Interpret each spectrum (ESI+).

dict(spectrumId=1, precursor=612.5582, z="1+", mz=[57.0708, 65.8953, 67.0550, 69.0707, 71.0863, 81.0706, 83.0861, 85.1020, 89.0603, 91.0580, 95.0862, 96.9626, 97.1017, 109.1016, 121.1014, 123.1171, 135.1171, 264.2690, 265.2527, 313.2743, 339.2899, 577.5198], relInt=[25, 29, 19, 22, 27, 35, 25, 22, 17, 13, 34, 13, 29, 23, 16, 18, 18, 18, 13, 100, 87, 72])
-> diacylglycerol; DG 16:0_18:1; C37H70O5; [M+NH4]+. Chain lengths come from the fragments; sn-positions and double-bond positions are open. Retention time: 876 s. Collision energy 27.5.
Peaks: 57.0708 C4H9+; 67.0550 C5H7+; 69.0707 C5H9+; 71.0863 C5H11+; 81.0706 C6H9+; 83.0861 C6H11+; 85.1020 C6H13+; 95.0862 C7H11+; 97.1017 C7H13+; 109.1016 C8H13+; 264.2690 C18H34N+; 313.2743 C19H37O3+; 339.2899 C21H39O3+; 577.5198 C37H69O4+

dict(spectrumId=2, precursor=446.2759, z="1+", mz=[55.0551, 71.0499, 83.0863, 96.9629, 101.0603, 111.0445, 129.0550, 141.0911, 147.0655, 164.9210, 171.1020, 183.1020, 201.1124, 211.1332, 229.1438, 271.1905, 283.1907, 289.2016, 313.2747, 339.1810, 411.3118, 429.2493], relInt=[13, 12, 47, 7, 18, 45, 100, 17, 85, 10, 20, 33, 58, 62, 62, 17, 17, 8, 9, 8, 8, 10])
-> C22H40NO8+; most likely C22H36O8 as [M+NH4]+. No structure assigned. Estimated probability 0.92. Retention time: 866 s. Collision energy 27.5.
Peaks: 55.0551 C4H7+; 71.0499 C4H7O+; 83.0863 C6H11+; 101.0603 C5H9O2+; 111.0445 C6H7O2+; 129.0550 C6H9O3+; 141.0911 C8H13O2+; 147.0655 C6H11O4+; 171.1020 C9H15O3+; 183.1020 C10H15O3+; 201.1124 C10H17O4+; 211.1332 C12H19O3+; 229.1438 C12H21O4+; 283.1907 C16H27O4+; 289.2016 C15H29O5+; 313.2747 C19H37O3+; 429.2493 C22H37O8+
Possible structures for C22H36O8 [M+NH4]+ (probability): O=C1CCCCC(=O)OCCCCOC(=O)CCCCC(=O)OCCCCCCO1 (in silico) 0.09; CC1(C)COC(=O)CCCCC(=O)OCC(C)(C)COC(=O)CCCCC(=O)OC1 0.04; O=C1CCCCCCC(=O)OCCCCOC(=O)CCCCC(=O)OCCCCO1 (in silico) 0.03; something else 0.84

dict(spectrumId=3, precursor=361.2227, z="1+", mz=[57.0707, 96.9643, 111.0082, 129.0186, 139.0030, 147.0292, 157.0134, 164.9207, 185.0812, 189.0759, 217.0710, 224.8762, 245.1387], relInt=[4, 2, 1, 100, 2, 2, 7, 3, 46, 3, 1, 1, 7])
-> Level 2: Tributyl citrate | C18H32O7 | [M+H]+ | CCCCOC(=O)CC(O)(CC(=O)OCCCC)C(=O)OCCCC. Belongs to Organic acids and derivatives > Carboxylic acids and derivatives. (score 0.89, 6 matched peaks). Retention time: 877 s. Collision energy 27.5.
Peaks: 57.0707 C4H9+ (piece *CCCC); 111.0082 C5H3O3+; 129.0186 C5H5O4+; 157.0134 C6H5O5+; 185.0812 C9H13O4+

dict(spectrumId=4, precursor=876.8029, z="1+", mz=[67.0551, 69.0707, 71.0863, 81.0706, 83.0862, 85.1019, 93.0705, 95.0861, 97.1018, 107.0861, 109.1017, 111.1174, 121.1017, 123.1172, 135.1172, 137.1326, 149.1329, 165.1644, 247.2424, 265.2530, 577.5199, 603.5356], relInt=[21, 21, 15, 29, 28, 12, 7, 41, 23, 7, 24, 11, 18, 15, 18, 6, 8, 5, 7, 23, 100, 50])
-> Lipid: TG 52:2 (C55H102O6, [M+NH4]+). Sum composition; the individual chains are not resolved. Retention time: 870 s. Collision energy 27.5.
Peaks: 67.0551 C5H7+; 69.0707 C5H9+; 71.0863 C5H11+; 81.0706 C6H9+; 83.0862 C6H11+; 85.1019 C6H13+; 93.0705 C7H9+; 95.0861 C7H11+; 97.1018 C7H13+; 107.0861 C8H11+; 109.1017 C8H13+; 111.1174 C8H15+; 137.1326 C10H17+; 165.1644 C12H21+; 247.2424 C18H31+; 265.2530 C18H33O+; 577.5199 C37H69O4+; 603.5356 C39H71O4+

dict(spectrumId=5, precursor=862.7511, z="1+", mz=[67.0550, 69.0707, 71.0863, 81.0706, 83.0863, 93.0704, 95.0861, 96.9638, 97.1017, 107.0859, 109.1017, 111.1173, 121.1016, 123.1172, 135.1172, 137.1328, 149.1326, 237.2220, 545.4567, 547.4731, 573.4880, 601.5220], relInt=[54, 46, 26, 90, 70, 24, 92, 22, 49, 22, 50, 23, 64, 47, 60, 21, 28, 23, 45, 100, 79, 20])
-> Composition C53H100NO7+; not identified further. Likely class: Glycerolipids. Estimated probability 0.93. Retention time: 884 s. Collision energy 27.5.
Peaks: 67.0550 C5H7+; 69.0707 C5H9+; 71.0863 C5H11+; 81.0706 C6H9+; 83.0863 C6H11+; 93.0704 C7H9+; 95.0861 C7H11+; 97.1017 C7H13+; 107.0859 C8H11+; 109.1017 C8H13+; 111.1173 C8H15+; 137.1328 C10H17+; 237.2220 C16H29O+; 547.4731 C35H63O4+; 601.5220 C39H69O4+

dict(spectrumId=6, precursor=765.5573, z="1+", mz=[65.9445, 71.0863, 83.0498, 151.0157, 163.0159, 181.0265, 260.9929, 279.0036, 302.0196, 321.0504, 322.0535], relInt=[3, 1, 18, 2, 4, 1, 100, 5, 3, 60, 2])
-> No confident match or formula. Retention time: 867 s. Collision energy 27.5.

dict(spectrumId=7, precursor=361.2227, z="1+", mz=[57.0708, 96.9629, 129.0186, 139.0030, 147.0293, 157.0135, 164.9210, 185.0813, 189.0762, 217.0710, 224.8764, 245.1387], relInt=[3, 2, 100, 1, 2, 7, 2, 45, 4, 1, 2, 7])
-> Putatively Tributyl citrate (C18H32O7, [M+H]+): CCCCOC(=O)CC(O)(CC(=O)OCCCC)C(=O)OCCCC. Class: Organic acids and derivatives / Carboxylic acids and derivatives. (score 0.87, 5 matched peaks). Retention time: 866 s. Collision energy 27.5.
Peaks: 57.0708 C4H9+ (piece *CCCC); 129.0186 C5H5O4+; 157.0135 C6H5O5+; 185.0813 C9H13O4+

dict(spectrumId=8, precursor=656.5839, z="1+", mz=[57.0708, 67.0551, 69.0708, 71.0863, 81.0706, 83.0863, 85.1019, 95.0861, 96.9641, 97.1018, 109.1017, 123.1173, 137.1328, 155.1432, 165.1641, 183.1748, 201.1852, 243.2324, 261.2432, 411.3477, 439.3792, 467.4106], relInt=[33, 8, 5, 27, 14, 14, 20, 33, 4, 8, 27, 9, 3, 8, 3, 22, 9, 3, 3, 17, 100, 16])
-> triacylglycerol; TG 36:0; C39H74O6; [M+NH4]+. Retention time: 885 s. Collision energy 27.5.
Peaks: 57.0708 C4H9+; 67.0551 C5H7+; 69.0708 C5H9+; 71.0863 C5H11+; 81.0706 C6H9+; 83.0863 C6H11+; 85.1019 C6H13+; 95.0861 C7H11+; 97.1018 C7H13+; 109.1017 C8H13+; 155.1432 C10H19O+; 183.1748 C12H23O+; 201.1852 C12H25O2+; 411.3477 C25H47O4+; 439.3792 C27H51O4+; 467.4106 C29H55O4+

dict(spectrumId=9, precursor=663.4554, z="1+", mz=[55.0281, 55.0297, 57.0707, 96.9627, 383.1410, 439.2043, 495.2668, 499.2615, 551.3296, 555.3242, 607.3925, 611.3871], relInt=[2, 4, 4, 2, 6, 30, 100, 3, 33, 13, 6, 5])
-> Putatively Tris(2,4-di-tert-butylphenyl)phosphate (C42H63O4P, [M+H]+): CC(C)(C)c1ccc(OP(=O)(Oc2ccc(C(C)(C)C)cc2C(C)(C)C)Oc2ccc(C(C)(C)C)cc2C(C)(C)C)c(C(C)(C)C)c1. Belongs to Organic acids and derivatives / Organic phosphoric acids and derivatives. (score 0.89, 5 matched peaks). Retention time: 885 s. Collision energy 27.5.
Peaks: 439.2043 C26H32O4P+; 495.2668 C30H40O4P+; 551.3296 C34H48O4P+; 607.3925 C38H56O4P+

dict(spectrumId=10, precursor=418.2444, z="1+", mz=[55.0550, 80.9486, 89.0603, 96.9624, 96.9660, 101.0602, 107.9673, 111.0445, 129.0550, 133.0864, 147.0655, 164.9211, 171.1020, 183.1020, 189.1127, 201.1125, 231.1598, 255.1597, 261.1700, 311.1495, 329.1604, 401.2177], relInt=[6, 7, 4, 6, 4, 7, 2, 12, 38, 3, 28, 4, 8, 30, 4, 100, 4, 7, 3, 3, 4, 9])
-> Composition C20H36NO8+; not identified further. Estimated probability 1.00. Retention time: 870 s. Collision energy 27.5.
Peaks: 55.0550 C4H7+; 101.0602 C5H9O2+; 111.0445 C6H7O2+; 129.0550 C6H9O3+; 147.0655 C6H11O4+; 171.1020 C9H15O3+; 183.1020 C10H15O3+; 201.1125 C10H17O4+; 255.1597 C14H23O4+; 329.1604 C16H25O7+; 401.2177 C20H33O8+

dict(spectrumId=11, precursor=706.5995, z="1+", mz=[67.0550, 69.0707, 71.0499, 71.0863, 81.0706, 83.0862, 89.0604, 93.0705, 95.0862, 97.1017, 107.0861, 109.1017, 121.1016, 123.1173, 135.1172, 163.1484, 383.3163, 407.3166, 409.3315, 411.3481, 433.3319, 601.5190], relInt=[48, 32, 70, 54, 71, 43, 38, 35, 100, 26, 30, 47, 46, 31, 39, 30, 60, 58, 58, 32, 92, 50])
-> [M+NH4]+ of TG 40:3, C43H76O6 (rule-based lipid annotation). Retention time: 869 s. Collision energy 27.5.
Peaks: 67.0550 C5H7+; 69.0707 C5H9+; 71.0499 C4H7O+; 71.0863 C5H11+; 81.0706 C6H9+; 83.0862 C6H11+; 93.0705 C7H9+; 95.0862 C7H11+; 97.1017 C7H13+; 107.0861 C8H11+; 109.1017 C8H13+; 163.1484 C12H19+; 383.3163 C23H43O4+; 407.3166 C25H43O4+; 411.3481 C25H47O4+; 433.3319 C27H45O4+

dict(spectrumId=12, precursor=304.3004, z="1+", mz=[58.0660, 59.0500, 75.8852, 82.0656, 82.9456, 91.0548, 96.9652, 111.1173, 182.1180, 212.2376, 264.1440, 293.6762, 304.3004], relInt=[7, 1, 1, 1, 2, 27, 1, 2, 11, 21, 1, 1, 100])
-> [M]+ of C21H38N: Benzododecinium, CCCCCCCCCCCC[N+](C)(C)Cc1ccccc1, or an isomer much like it. Likely class: Benzene and substituted derivatives. Estimated probability 0.99. Retention time: 866 s. Collision energy 27.5.
Peaks: 58.0660 C3H8N+; 91.0548 C7H7+; 111.1173 C8H15+; 212.2376 C14H30N+; 304.3004 C21H38N+ precursor
Possible structures for C21H38N [M]+ (probability): Benzododecinium, CCCCCCCCCCCC[N+](C)(C)Cc1ccccc1 0.99; something else 0.01

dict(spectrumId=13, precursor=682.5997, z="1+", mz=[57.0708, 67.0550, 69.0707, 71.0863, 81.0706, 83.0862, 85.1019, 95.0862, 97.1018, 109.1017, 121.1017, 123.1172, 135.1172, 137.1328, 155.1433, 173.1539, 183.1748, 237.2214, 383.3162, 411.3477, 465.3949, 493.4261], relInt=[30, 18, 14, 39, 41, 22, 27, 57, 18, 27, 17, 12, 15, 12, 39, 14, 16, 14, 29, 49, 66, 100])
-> Lipid: TG 38:1 (C41H76O6, [M+NH4]+). Retention time: 882 s. Collision energy 27.5.
Peaks: 57.0708 C4H9+; 67.0550 C5H7+; 69.0707 C5H9+; 71.0863 C5H11+; 81.0706 C6H9+; 83.0862 C6H11+; 85.1019 C6H13+; 95.0862 C7H11+; 97.1018 C7H13+; 109.1017 C8H13+; 137.1328 C10H17+; 155.1433 C10H19O+; 173.1539 C10H21O2+; 183.1748 C12H23O+; 383.3162 C23H43O4+; 411.3477 C25H47O4+; 465.3949 C29H53O4+; 493.4261 C31H57O4+

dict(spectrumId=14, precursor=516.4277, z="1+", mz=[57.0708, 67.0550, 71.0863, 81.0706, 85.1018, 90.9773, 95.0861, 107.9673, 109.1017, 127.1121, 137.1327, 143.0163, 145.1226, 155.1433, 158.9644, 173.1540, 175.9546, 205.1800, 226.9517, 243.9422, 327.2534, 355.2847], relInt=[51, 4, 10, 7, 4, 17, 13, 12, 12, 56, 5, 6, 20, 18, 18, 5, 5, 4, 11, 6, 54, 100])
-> C29H58NO6+; most likely C29H54O6 as [M+NH4]+. No structure assigned. Likely class: Glycerolipids. Estimated probability 0.98. Retention time: 879 s. Collision energy 27.5.
Peaks: 57.0708 C4H9+; 67.0550 C5H7+; 71.0863 C5H11+; 81.0706 C6H9+; 85.1018 C6H13+; 95.0861 C7H11+; 109.1017 C8H13+; 127.1121 C8H15O+; 137.1327 C10H17+; 145.1226 C8H17O2+; 155.1433 C10H19O+; 173.1540 C10H21O2+; 205.1800 C11H25O3+; 327.2534 C19H35O4+; 355.2847 C21H39O4+

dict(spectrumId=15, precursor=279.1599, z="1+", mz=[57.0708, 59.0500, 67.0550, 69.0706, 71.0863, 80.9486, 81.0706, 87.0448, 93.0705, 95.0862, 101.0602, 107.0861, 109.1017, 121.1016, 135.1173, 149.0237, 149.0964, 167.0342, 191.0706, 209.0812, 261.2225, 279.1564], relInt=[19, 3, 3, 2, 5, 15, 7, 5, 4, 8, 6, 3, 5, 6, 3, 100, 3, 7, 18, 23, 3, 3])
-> C16H23O4+; most likely C16H22O4 as [M+H]+. No structure assigned. Likely class: Benzene and substituted derivatives. Estimated probability 0.96. Retention time: 874 s. Collision energy 27.5.
Peaks: 57.0708 C4H9+; 71.0863 C5H11+; 81.0706 C6H9+; 87.0448 C4H7O2+; 93.0705 C7H9+; 95.0862 C7H11+; 101.0602 C5H9O2+; 109.1017 C8H13+; 149.0237 C8H5O3+; 167.0342 C8H7O4+; 191.0706 C11H11O3+; 209.0812 C11H13O4+
Possible structures for C16H22O4 [M+H]+ (probability): 2-O-pentan-2-yl 1-O-propyl benzene-1,2-dicarboxylate, CCCOC(=O)c1ccccc1C(=O)OC(C)CCC 0.06; Dibutyl phthalate, CCCCOC(=O)c1ccccc1C(=O)OCCCC 0.04; Diisobutyl phthalate, CC(C)COC(=O)c1ccccc1C(=O)OCC(C)C 0.03; something else 0.87

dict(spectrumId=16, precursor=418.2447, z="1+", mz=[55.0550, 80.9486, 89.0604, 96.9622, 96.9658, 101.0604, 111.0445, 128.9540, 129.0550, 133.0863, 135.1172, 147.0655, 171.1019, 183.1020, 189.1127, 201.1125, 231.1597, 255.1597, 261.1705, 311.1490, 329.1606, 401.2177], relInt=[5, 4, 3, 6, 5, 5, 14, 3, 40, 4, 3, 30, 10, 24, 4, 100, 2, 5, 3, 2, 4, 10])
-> Composition C20H36NO8+; not identified further. Estimated probability 1.00. Retention time: 880 s. Collision energy 27.5.
Peaks: 55.0550 C4H7+; 101.0604 C5H9O2+; 111.0445 C6H7O2+; 129.0550 C6H9O3+; 133.0863 C6H13O3+; 147.0655 C6H11O4+; 171.1019 C9H15O3+; 183.1020 C10H15O3+; 201.1125 C10H17O4+; 255.1597 C14H23O4+; 329.1606 C16H25O7+; 401.2177 C20H33O8+

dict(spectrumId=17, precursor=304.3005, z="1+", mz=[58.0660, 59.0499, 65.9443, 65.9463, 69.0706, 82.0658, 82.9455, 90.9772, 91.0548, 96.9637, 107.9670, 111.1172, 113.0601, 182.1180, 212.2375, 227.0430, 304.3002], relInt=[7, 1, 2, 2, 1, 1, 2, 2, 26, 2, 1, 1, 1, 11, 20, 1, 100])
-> [M]+ of C21H38N: Benzododecinium, CCCCCCCCCCCC[N+](C)(C)Cc1ccccc1, or an isomer much like it. Likely class: Benzene and substituted derivatives. Estimated probability 0.99. Retention time: 877 s. Collision energy 27.5.
Peaks: 58.0660 C3H8N+; 91.0548 C7H7+; 111.1172 C8H15+; 212.2375 C14H30N+; 304.3002 C21H38N+ precursor
Possible structures for C21H38N [M]+ (probability): Benzododecinium, CCCCCCCCCCCC[N+](C)(C)Cc1ccccc1 0.99; something else 0.01

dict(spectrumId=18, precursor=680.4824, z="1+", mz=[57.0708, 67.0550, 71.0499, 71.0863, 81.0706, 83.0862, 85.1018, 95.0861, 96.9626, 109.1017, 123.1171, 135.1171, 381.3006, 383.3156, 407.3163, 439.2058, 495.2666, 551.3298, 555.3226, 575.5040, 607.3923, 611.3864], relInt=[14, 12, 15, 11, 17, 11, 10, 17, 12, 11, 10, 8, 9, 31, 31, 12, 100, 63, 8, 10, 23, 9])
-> Composition C42H67NO4P+; not identified further. Another ion of the same compound would help confirm this. Estimated probability 0.97. Retention time: 881 s. Collision energy 27.5.
Peaks: 57.0708 C4H9+; 67.0550 C5H7+; 71.0499 C4H7O+; 71.0863 C5H11+; 81.0706 C6H9+; 83.0862 C6H11+; 85.1018 C6H13+; 95.0861 C7H11+; 109.1017 C8H13+; 439.2058 C26H32O4P+; 495.2666 C30H40O4P+; 551.3298 C34H48O4P+; 607.3923 C38H56O4P+

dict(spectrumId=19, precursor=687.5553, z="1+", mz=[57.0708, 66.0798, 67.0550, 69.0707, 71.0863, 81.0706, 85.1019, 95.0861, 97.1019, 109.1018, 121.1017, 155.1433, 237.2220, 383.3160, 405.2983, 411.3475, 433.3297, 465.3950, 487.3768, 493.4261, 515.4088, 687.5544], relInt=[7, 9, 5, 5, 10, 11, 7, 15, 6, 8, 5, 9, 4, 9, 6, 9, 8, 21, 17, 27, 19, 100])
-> C41H76NaO6+; most likely C41H76O6 as [M+Na]+. No structure assigned. Likely class: Glycerolipids. Estimated probability 0.97. Retention time: 882 s. Collision energy 27.5.
Peaks: 57.0708 C4H9+; 67.0550 C5H7+; 69.0707 C5H9+; 71.0863 C5H11+; 81.0706 C6H9+; 85.1019 C6H13+; 95.0861 C7H11+; 97.1019 C7H13+; 109.1018 C8H13+; 155.1433 C10H19O+; 237.2220 C16H29O+; 405.2983 C23H42NaO4+; 433.3297 C25H46NaO4+; 487.3768 C29H52NaO4+; 515.4088 C31H56NaO4+; 687.5544 C41H76NaO6+ precursor

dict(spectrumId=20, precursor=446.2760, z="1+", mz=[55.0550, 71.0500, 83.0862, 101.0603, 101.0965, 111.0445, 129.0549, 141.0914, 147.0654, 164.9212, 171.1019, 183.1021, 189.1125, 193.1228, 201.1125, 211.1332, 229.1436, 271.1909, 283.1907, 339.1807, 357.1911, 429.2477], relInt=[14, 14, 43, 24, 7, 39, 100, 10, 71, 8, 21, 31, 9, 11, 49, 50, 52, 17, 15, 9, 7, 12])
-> C22H40NO8+; most likely C22H36O8 as [M+NH4]+. No structure assigned. Estimated probability 0.92. Retention time: 877 s. Collision energy 27.5.
Peaks: 55.0550 C4H7+; 71.0500 C4H7O+; 83.0862 C6H11+; 101.0603 C5H9O2+; 101.0965 C6H13O+; 111.0445 C6H7O2+; 129.0549 C6H9O3+; 141.0914 C8H13O2+; 147.0654 C6H11O4+; 171.1019 C9H15O3+; 183.1021 C10H15O3+; 189.1125 C9H17O4+; 193.1228 C12H17O2+; 201.1125 C10H17O4+; 211.1332 C12H19O3+; 229.1436 C12H21O4+; 271.1909 C15H27O4+; 283.1907 C16H27O4+; 357.1911 C18H29O7+
Possible structures for C22H36O8 [M+NH4]+ (probability): O=C1CCCCC(=O)OCCCCOC(=O)CCCCC(=O)OCCCCCCO1 (in silico) 0.09; CC1(C)COC(=O)CCCCC(=O)OCC(C)(C)COC(=O)CCCCC(=O)OC1 0.04; O=C1CCCCCCC(=O)OCCCCOC(=O)CCCCC(=O)OCCCCO1 (in silico) 0.03; something else 0.84

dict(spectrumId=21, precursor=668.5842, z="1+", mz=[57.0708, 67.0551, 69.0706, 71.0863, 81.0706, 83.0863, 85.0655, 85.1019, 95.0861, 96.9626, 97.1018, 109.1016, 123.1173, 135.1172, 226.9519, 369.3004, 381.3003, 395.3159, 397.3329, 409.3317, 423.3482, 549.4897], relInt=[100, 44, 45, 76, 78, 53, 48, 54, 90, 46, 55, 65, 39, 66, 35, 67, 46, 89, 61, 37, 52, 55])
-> [M+NH4]+ of TG 37:1, C40H74O6 (rule-based lipid annotation). Only the total of carbons and double bonds is known. Retention time: 872 s. Collision energy 27.5.
Peaks: 57.0708 C4H9+; 67.0551 C5H7+; 69.0706 C5H9+; 71.0863 C5H11+; 81.0706 C6H9+; 83.0863 C6H11+; 85.0655 C5H9O+; 85.1019 C6H13+; 95.0861 C7H11+; 97.1018 C7H13+; 109.1016 C8H13+; 369.3004 C22H41O4+; 397.3329 C24H45O4+; 409.3317 C25H45O4+; 423.3482 C26H47O4+; 549.4897 C35H65O4+

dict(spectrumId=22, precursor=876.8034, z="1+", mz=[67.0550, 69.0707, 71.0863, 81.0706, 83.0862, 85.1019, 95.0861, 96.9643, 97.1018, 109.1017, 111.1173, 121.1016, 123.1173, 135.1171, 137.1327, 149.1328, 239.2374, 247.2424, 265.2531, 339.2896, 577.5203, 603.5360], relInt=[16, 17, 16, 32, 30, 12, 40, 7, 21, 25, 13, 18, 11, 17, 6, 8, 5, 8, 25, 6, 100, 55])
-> [M+NH4]+ of TG 52:2, C55H102O6 (rule-based lipid annotation). Retention time: 880 s. Collision energy 27.5.
Peaks: 67.0550 C5H7+; 69.0707 C5H9+; 71.0863 C5H11+; 81.0706 C6H9+; 83.0862 C6H11+; 85.1019 C6H13+; 95.0861 C7H11+; 97.1018 C7H13+; 109.1017 C8H13+; 111.1173 C8H15+; 137.1327 C10H17+; 239.2374 C16H31O+; 247.2424 C18H31+; 265.2531 C18H33O+; 577.5203 C37H69O4+; 603.5360 C39H71O4+

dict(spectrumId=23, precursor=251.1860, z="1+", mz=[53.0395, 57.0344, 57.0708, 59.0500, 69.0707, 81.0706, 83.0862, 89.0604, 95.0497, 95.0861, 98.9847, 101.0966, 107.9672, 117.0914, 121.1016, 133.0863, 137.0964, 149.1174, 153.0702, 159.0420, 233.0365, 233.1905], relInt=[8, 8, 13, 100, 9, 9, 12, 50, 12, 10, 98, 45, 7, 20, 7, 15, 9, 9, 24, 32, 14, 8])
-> C12H27O5+; most likely C12H26O5 as [M+H]+. No structure assigned. Estimated probability 0.96. Retention time: 875 s. Collision energy 27.5.
Peaks: 53.0395 C4H5+; 57.0344 C3H5O+; 57.0708 C4H9+; 59.0500 C3H7O+; 69.0707 C5H9+; 81.0706 C6H9+; 83.0862 C6H11+; 89.0604 C4H9O2+; 95.0497 C6H7O+; 95.0861 C7H11+; 101.0966 C6H13O+; 117.0914 C6H13O2+; 133.0863 C6H13O3+; 137.0964 C9H13O+

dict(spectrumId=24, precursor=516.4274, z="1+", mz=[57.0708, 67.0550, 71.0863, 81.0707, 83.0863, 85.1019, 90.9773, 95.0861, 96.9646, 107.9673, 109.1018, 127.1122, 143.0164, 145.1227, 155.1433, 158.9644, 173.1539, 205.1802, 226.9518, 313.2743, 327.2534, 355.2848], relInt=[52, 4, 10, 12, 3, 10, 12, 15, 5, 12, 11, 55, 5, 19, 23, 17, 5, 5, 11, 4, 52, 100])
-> C29H58NO6+; most likely C29H54O6 as [M+NH4]+. No structure assigned. Likely class: Glycerolipids. Estimated probability 0.98. Retention time: 869 s. Collision energy 27.5.
Peaks: 57.0708 C4H9+; 67.0550 C5H7+; 71.0863 C5H11+; 81.0707 C6H9+; 85.1019 C6H13+; 95.0861 C7H11+; 109.1018 C8H13+; 127.1122 C8H15O+; 145.1227 C8H17O2+; 155.1433 C10H19O+; 173.1539 C10H21O2+; 205.1802 C11H25O3+; 313.2743 C19H37O3+; 327.2534 C19H35O4+; 355.2848 C21H39O4+

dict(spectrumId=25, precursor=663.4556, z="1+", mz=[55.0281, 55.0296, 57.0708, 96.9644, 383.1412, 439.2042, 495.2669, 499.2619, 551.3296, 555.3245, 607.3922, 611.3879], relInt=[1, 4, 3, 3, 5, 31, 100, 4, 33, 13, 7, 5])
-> Putatively Tris(2,4-di-tert-butylphenyl)phosphate (C42H63O4P, [M+H]+): CC(C)(C)c1ccc(OP(=O)(Oc2ccc(C(C)(C)C)cc2C(C)(C)C)Oc2ccc(C(C)(C)C)cc2C(C)(C)C)c(C(C)(C)C)c1. (Organic phosphoric acids and derivatives). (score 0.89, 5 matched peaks). Retention time: 874 s. Collision energy 27.5.
Peaks: 383.1412 C22H24O4P+; 439.2042 C26H32O4P+; 495.2669 C30H40O4P+; 551.3296 C34H48O4P+; 607.3922 C38H56O4P+

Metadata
Species: Homo sapiens
Instrument: Thermo Q Exactive Orbitrap
Run details: clinical group: healthy; extract: hexane phase (neutral lipids); material: adipose tissue; sample source: Gluteal WAT; chromatography: Reversed phase; Thermo Accucore C18 (150 x 2.1mm,2.6um); extraction phase: HEX
Title: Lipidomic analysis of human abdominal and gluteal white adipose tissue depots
